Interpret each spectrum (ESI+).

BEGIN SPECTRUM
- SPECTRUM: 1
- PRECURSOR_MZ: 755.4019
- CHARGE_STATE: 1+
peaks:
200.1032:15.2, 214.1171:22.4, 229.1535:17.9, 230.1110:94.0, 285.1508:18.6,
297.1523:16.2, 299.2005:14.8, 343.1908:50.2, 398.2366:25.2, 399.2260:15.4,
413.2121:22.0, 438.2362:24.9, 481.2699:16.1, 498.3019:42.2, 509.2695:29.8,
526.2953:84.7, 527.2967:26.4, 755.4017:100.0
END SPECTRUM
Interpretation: Level 4: C41H51FN8O5 | [M+H]+. Elutes at 181 s.
Fragment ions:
229.1535: C11H21N2O3+
230.1110: C7H14N6O3+•
285.1508: C16H18FN4+
755.4017: precursor

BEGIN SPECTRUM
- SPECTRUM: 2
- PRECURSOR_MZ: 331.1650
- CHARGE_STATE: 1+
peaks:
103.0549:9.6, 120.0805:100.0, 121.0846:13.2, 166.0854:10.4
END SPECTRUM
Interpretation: The ion is C18H23N2O4+. Likely class: Carboxylic acids and derivatives. (p = 1.00). Elutes at 39 s.
Possible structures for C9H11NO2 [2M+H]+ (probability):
30% Phenylalanine, NC(Cc1ccccc1)C(=O)O
70% none of these
Fragment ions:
103.0549: C8H7+
120.0805: C8H10N+
166.0854: C9H12NO2+

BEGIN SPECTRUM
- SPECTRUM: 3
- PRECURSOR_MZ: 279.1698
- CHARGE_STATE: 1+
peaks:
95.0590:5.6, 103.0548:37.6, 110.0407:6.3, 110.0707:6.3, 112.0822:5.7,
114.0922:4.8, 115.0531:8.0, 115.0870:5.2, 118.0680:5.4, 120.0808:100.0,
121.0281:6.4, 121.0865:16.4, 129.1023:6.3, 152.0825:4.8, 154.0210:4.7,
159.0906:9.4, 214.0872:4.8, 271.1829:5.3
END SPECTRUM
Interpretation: Likely formula C15H22N2O3 ([M+H]+, ion C15H23N2O3+). Likely class: Carboxylic acids and derivatives. (p = 0.94). Elutes at 201 s.
Fragment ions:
103.0548: C8H7+
115.0531: C9H7+
115.0870: C5H11N2O+
120.0808: C8H10N+
121.0281: C7H5O2+
129.1023: C6H13N2O+
159.0906: C10H11N2+

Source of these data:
Organism or sample type: Homo sapiens
Mass spectrometer: maXis
Material: sputum
Method: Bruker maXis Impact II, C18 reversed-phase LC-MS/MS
Extract: ethyl acetate and methanol
Clinical group: cystic fibrosis
Study: Longitudinal CF Sputum Samples
Accession: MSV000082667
